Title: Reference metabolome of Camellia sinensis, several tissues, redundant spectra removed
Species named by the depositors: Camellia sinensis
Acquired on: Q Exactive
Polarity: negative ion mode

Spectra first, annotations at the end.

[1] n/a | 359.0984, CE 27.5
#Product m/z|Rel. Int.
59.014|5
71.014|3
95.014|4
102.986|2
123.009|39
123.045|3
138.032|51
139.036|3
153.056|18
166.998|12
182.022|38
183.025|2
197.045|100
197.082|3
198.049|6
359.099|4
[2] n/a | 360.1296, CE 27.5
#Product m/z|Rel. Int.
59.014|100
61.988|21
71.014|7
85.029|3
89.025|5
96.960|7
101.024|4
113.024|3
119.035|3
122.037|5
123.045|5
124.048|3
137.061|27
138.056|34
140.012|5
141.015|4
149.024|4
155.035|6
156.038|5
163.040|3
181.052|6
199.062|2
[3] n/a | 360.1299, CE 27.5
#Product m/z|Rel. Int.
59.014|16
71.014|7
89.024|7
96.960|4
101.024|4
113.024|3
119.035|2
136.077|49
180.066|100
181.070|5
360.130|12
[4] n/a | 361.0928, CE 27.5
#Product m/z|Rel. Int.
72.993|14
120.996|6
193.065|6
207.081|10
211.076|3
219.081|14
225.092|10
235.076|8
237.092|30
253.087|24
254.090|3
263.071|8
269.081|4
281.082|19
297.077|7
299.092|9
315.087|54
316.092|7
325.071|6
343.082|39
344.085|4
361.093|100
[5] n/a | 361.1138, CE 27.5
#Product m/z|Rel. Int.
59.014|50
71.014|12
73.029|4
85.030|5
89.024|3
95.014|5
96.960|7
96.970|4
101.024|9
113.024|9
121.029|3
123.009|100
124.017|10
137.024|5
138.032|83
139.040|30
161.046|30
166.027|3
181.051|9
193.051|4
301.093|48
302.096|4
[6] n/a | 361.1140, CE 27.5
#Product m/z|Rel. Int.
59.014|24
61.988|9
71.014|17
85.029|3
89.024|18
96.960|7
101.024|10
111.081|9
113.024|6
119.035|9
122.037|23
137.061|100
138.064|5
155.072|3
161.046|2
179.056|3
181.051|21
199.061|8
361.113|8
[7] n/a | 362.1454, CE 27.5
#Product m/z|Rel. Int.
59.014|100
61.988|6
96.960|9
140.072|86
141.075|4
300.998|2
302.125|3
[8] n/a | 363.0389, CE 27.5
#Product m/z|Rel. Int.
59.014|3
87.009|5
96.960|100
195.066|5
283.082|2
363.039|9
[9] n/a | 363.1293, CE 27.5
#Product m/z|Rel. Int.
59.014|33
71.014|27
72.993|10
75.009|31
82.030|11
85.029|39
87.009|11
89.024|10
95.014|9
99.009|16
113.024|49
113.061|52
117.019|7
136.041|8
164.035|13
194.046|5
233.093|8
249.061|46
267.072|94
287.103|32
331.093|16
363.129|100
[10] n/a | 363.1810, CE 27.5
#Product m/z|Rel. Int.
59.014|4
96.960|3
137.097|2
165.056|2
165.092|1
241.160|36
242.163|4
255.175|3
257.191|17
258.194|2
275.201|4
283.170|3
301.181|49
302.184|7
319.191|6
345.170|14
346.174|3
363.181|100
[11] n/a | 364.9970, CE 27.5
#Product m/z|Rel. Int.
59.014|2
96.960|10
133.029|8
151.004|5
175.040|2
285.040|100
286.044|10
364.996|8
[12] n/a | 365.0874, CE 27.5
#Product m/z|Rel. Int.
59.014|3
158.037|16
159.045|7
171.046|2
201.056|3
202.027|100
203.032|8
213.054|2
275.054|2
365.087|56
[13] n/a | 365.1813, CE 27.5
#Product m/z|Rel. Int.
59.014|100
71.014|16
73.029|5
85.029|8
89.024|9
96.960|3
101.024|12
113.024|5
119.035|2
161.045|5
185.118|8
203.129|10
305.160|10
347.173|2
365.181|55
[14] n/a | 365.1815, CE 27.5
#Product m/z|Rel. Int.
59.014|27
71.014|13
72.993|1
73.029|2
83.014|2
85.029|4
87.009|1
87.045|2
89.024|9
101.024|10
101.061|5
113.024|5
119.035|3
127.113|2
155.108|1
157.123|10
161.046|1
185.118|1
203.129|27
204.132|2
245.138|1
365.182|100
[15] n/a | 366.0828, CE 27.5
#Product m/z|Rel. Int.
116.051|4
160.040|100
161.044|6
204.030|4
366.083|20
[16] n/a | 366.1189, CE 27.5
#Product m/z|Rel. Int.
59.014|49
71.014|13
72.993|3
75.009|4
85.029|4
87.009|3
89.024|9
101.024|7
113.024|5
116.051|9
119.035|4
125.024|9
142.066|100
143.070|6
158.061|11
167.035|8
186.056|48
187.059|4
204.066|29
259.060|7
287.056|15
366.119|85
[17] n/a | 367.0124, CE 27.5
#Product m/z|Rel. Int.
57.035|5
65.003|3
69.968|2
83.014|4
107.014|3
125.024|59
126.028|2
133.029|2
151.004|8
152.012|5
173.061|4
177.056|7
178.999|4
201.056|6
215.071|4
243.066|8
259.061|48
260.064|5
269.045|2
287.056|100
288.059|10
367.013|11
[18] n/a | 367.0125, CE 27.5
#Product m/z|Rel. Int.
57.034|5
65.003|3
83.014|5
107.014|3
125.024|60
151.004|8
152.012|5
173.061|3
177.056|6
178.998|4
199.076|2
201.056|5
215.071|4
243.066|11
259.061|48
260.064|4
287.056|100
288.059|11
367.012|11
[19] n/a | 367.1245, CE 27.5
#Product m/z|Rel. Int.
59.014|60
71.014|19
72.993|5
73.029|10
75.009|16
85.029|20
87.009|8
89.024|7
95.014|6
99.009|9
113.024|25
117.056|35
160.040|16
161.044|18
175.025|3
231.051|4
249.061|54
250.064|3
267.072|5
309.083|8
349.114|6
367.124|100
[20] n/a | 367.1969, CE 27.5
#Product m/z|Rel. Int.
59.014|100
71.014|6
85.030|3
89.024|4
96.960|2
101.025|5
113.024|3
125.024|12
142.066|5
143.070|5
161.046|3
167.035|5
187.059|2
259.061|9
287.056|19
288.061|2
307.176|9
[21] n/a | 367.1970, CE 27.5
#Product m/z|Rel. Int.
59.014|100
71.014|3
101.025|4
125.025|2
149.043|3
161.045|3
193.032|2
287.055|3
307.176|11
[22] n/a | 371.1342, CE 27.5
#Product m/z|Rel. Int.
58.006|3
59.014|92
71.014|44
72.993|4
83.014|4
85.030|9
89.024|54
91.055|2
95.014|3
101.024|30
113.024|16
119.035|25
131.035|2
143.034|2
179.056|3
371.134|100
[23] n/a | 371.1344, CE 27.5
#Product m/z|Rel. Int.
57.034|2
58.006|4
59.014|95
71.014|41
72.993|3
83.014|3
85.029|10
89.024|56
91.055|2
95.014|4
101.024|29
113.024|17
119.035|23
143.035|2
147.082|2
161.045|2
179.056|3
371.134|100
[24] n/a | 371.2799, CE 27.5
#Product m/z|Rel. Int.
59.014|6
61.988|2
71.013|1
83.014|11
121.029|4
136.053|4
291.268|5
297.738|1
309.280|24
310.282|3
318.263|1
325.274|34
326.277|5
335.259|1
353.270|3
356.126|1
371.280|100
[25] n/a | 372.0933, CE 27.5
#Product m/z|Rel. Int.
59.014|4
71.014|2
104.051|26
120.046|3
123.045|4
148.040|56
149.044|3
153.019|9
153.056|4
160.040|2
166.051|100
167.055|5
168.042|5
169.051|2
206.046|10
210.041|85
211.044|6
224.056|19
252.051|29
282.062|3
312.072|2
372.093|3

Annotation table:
1 (359.0984): C15H19O10-; most likely C15H20O10 as [M-H]-. No structure assigned.
Assigned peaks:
- 359.099 precursor
- 197.045 C9H9O5- loss of C6H10O5
- 182.022 C8H6O5-•
- 153.056 C8H9O3-
- 138.032 C7H6O3-•
- 59.014 C2H3O2-
2 (360.1296): Best ion formula, uncertain: C15H22NO9-.
Assigned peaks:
- 181.052 C9H9O4- loss of C6H13NO5
- 155.035 C7H7O4-
- 138.056 C7H8NO2-
- 137.061 C8H9O2-
- 123.045 C7H7O2-
- 101.024 C4H5O3-
- 89.025 C3H5O3-
- 71.014 C3H3O2-
- 59.014 C2H3O2-
3 (360.1299): Composition C15H22NO9-; not identified further.
Assigned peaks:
- 360.130 precursor
- 180.066 C9H10NO3- loss of C6H12O6
- 136.077 C8H10NO-
- 89.024 C3H5O3-
- 71.014 C3H3O2-
- 59.014 C2H3O2-
4 (361.0928): Composition C18H17O8-; not identified further.
Assigned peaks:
- 361.093 precursor
- 343.082 C18H15O7- loss of H2O
- 315.087 C17H15O6- loss of CH2O2
- 299.092 C17H15O5- loss of CH2O3
- 297.077 C17H13O5- loss of CH2O2 + H2O
- 281.082 C17H13O4- loss of CH4O4
- 263.071 C17H11O3- loss of CH6O5
- 253.087 C16H13O3- loss of C2H4O5
- 237.092 C16H13O2- loss of C2H4O6
- 235.076 C16H11O2- loss of C2H6O6
- 225.092 C15H13O2- loss of C3H4O6
- 219.081 C16H11O- loss of C2H6O7
- 211.076 C14H11O2- loss of C4H6O6
- 207.081 C15H11O- loss of C3H6O7
- 72.993 C2HO3-
5 (361.1138): C15H21O10-; most likely C13H18O8 as [M+CH3COO]-. No structure assigned.
Assigned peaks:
- 301.093 C13H17O8- loss of C2H4O2
- 181.051 C9H9O4- loss of C6H12O6
- 161.046 C6H9O5-
- 139.040 C7H7O3-
- 138.032 C7H6O3-•
- 137.024 C7H5O3-
- 124.017 C6H4O3-•
- 113.024 C5H5O3-
- 101.024 C4H5O3-
- 95.014 C5H3O2-
- 85.030 C4H5O2-
- 73.029 C3H5O2-
- 71.014 C3H3O2-
- 59.014 C2H3O2-
6 (361.1140): Composition C15H21O10-; not identified further.
Assigned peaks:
- 361.113 precursor
- 199.061 C9H11O5- loss of C6H10O5
- 181.051 C9H9O4- loss of C6H12O6
- 137.061 C8H9O2-
- 122.037 C7H6O2-•
- 119.035 C4H7O4-
- 113.024 C5H5O3-
- 111.081 C7H11O-
- 101.024 C4H5O3-
- 89.024 C3H5O3-
- 71.014 C3H3O2-
- 59.014 C2H3O2-
7 (362.1454): Composition C15H24NO9-; not identified further.
Assigned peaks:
- 140.072 C7H10NO2-
- 59.014 C2H3O2-
8 (363.0389): Best ion formula, uncertain: C13H15O10S-.
Assigned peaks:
- 363.039 precursor
- 195.066 C10H11O4- loss of C3H4O6S
- 96.960 HO4S-
- 87.009 C3H3O3-
9 (363.1293): Composition C15H23O10-; not identified further.
Assigned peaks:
- 363.129 precursor
- 267.072 C9H15O9- loss of C6H8O
- 249.061 C9H13O8- loss of C6H10O2
- 117.019 C4H5O4-
- 113.061 C6H9O2-
- 113.024 C5H5O3-
- 99.009 C4H3O3-
- 95.014 C5H3O2-
- 89.024 C3H5O3-
- 87.009 C3H3O3-
- 85.029 C4H5O2-
- 75.009 C2H3O3-
- 72.993 C2HO3-
- 71.014 C3H3O2-
- 59.014 C2H3O2-
10 (363.1810): C20H27O6-; most likely C20H28O6 as [M-H]-. No structure assigned.
Assigned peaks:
- 363.181 precursor
- 301.181 C19H25O3- loss of CH2O3
- 283.170 C19H23O2- loss of CH4O4
- 275.201 C18H27O2- loss of C2O4
- 257.191 C18H25O- loss of C2H2O5
- 241.160 C17H21O- loss of C3H6O5
- 137.097 C9H13O-
- 59.014 C2H3O2-
11 (364.9970): C15H9O9S-; most likely C15H10O9S as [M-H]-. No structure assigned.
Assigned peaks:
- 364.996 precursor
- 285.040 C15H9O6- loss of SO3
- 133.029 C8H5O2-
- 96.960 HO4S-
12 (365.0874): Neutral formula C17H18O9 ([M-H]-); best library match 1-hydroxy-4-[(2S,3R,4S,5S,6R)-3,4,5-trihydroxy-6-(hydroxymethyl)oxan-2-yl]oxynaphthalene-2-carboxylic acid, SMILES O=C(O)c1cc(OC2OC(CO)C(O)C(O)C2O)c2ccccc2c1O. No standard was run, so an isomer is possible.
Assigned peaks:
- 365.087 precursor
- 202.027 C11H6O4-•
- 201.056 C12H9O3- loss of C5H8O6
- 171.046 C11H7O2- loss of C6H10O7
- 159.045 C10H7O2-
- 158.037 C10H6O2-•
13 (365.1813): Composition C16H29O9-; not identified further.
Assigned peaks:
- 365.181 precursor
- 203.129 C10H19O4- loss of C6H10O5
- 185.118 C10H17O3- loss of C6H12O6
- 161.045 C6H9O5-
- 113.024 C5H5O3-
- 101.024 C4H5O3-
- 89.024 C3H5O3-
- 85.029 C4H5O2-
- 73.029 C3H5O2-
- 71.014 C3H3O2-
- 59.014 C2H3O2-
14 (365.1815): Composition C16H29O9-; not identified further.
Assigned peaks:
- 365.182 precursor
- 203.129 C10H19O4- loss of C6H10O5
- 185.118 C10H17O3- loss of C6H12O6
- 161.046 C6H9O5-
- 157.123 C9H17O2-
- 155.108 C9H15O2-
- 127.113 C8H15O-
- 119.035 C4H7O4-
- 113.024 C5H5O3-
- 101.061 C5H9O2-
- 101.024 C4H5O3-
- 89.024 C3H5O3-
- 87.045 C4H7O2-
- 87.009 C3H3O3-
- 85.029 C4H5O2-
- 83.014 C4H3O2-
- 73.029 C3H5O2-
- 72.993 C2HO3-
- 71.014 C3H3O2-
- 59.014 C2H3O2-
15 (366.0828): C16H16NO9-; most likely C16H17NO9 as [M-H]-. No structure assigned.
Possible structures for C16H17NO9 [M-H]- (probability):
- Xanthurenate-8-O-glucoside, O=C(O)c1cc(O)c2cccc(OC3OC(CO)C(O)C(O)C3O)c2n1, p=35%
- Zeanoside B, O=C(O)c1cc(=O)[nH]c2c(OC3OC(CO)C(O)C(O)C3O)cccc12, p=16%
- O=C(O)c1cc(OC2OC(CO)C(O)C(O)C2O)nc2c(O)cccc12 (in silico), p=3%
- not listed, p=46%
Assigned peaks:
- 366.083 precursor
- 204.030 C10H6NO4- loss of C6H10O5
- 160.040 C9H6NO2-
16 (366.1189): C17H20NO8-; most likely C17H21NO8 as [M-H]-. No structure assigned. Likely class: Indoles and derivatives.
Possible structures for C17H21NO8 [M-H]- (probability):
- O=C(O)C(Cc1c[nH]c2ccccc12)OC1OC(CO)C(O)C(O)C1O (in silico), p=22%
- O=C(OC1OC(CO)C(O)C(O)C1O)C(O)Cc1cc2ccccc2[nH]1, p=5%
- not listed, p=73%
Assigned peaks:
- 366.119 precursor
- 287.056 C15H11O6- loss of C2H9NO2
- 204.066 C11H10NO3- loss of C6H10O5
- 186.056 C11H8NO2- loss of C6H12O6
- 167.035 C8H7O4- loss of C9H13NO4
- 158.061 C10H8NO-
- 142.066 C10H8N-
- 125.024 C6H5O3-
- 119.035 C4H7O4-
- 116.051 C8H6N-
- 113.024 C5H5O3-
- 101.024 C4H5O3-
- 89.024 C3H5O3-
- 71.014 C3H3O2-
- 59.014 C2H3O2-
17 (367.0124): C15H11O9S-; most likely C15H12O9S as [M-H]-. No structure assigned.
Assigned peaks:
- 367.013 precursor
- 287.056 C15H11O6- loss of SO3
- 259.061 C14H11O5- loss of CO4S
- 243.066 C14H11O4- loss of CO5S
- 215.071 C13H11O3- loss of C2O6S
- 201.056 C12H9O3- loss of C3H2O6S
- 125.024 C6H5O3-
- 83.014 C4H3O2-
- 57.035 C3H5O-
18 (367.0125): C15H11O9S-; most likely C15H12O9S as [M-H]-. No structure assigned.
Assigned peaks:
- 367.012 precursor
- 287.056 C15H11O6- loss of SO3
- 259.061 C14H11O5- loss of CO4S
- 243.066 C14H11O4- loss of CO5S
- 215.071 C13H11O3- loss of C2O6S
- 201.056 C12H9O3- loss of C3H2O6S
- 125.024 C6H5O3-
- 83.014 C4H3O2-
- 57.034 C3H5O-
19 (367.1245): Composition C14H23O11-; not identified further.
Assigned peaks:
- 367.124 precursor
- 349.114 C14H21O10- loss of H2O
- 309.083 C11H17O10- loss of C3H6O
- 249.061 C9H13O8- loss of C5H10O3
- 231.051 C9H11O7- loss of C5H12O4
- 175.025 C6H7O6- loss of C8H16O5
- 117.056 C5H9O3-
- 113.024 C5H5O3-
- 99.009 C4H3O3-
- 95.014 C5H3O2-
- 89.024 C3H5O3-
- 87.009 C3H3O3-
- 85.029 C4H5O2-
- 75.009 C2H3O3-
- 73.029 C3H5O2-
- 72.993 C2HO3-
- 71.014 C3H3O2-
- 59.014 C2H3O2-
20 (367.1969): C16H31O9-; most likely C14H28O7 as [M+CH3COO]-. No structure assigned.
Assigned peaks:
- 307.176 C14H27O7- loss of C2H4O2
- 167.035 C8H7O4-
- 125.024 C6H5O3-
- 101.025 C4H5O3-
- 89.024 C3H5O3-
- 71.014 C3H3O2-
- 59.014 C2H3O2-
21 (367.1970): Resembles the [M+HCOO]- spectrum of 2-(hydroxymethyl)-6-(3-hydroxy-6-methylheptoxy)oxane-3,4,5-triol (CC(C)CCC(O)CCOC1OC(CO)C(O)C(O)C1O, m/z 353.1817); the precursor differs by +CH2. (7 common, 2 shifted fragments) So [M+HCOO]- of C15H30O7. Probably one more CH2 (methylated form or homolog); the site is not known.
Assigned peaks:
- 307.176 C14H27O7- loss of C2H4O2
- 161.045 C6H9O5-
- 101.025 C4H5O3-
- 71.014 C3H3O2-
- 59.014 C2H3O2-
22 (371.1342): C17H23O9-; most likely C17H24O9 as [M-H]-. No structure assigned.
Assigned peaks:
- 371.134 precursor
- 119.035 C4H7O4-
- 113.024 C5H5O3-
- 101.024 C4H5O3-
- 89.024 C3H5O3-
- 85.030 C4H5O2-
- 83.014 C4H3O2-
- 72.993 C2HO3-
- 71.014 C3H3O2-
- 59.014 C2H3O2-
23 (371.1344): C17H23O9-; most likely C17H24O9 as [M-H]-. No structure assigned.
Assigned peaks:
- 371.134 precursor
- 119.035 C4H7O4-
- 113.024 C5H5O3-
- 101.024 C4H5O3-
- 89.024 C3H5O3-
- 85.029 C4H5O2-
- 71.014 C3H3O2-
- 59.014 C2H3O2-
24 (371.2799): Composition C21H39O5-; not identified further.
Assigned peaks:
- 371.280 precursor
- 353.270 C21H37O4- loss of H2O
- 325.274 C20H37O3- loss of CH2O2
- 309.280 C20H37O2- loss of CH2O3
- 136.053 C8H8O2-•
- 121.029 C7H5O2-
- 83.014 C4H3O2-
- 59.014 C2H3O2-
25 (372.0933): C15H18NO10-; most likely C15H19NO10 as [M-H]-. No structure assigned.
Assigned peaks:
- 372.093 precursor
- 252.051 C11H10NO6- loss of C4H8O4
- 224.056 C10H10NO5- loss of C5H8O5
- 210.041 C9H8NO5- loss of C6H10O5
- 206.046 C10H8NO4- loss of C5H10O6
- 166.051 C8H8NO3-
- 153.056 C8H9O3-
- 153.019 C7H5O4-
- 148.040 C8H6NO2-
- 104.051 C7H6N-
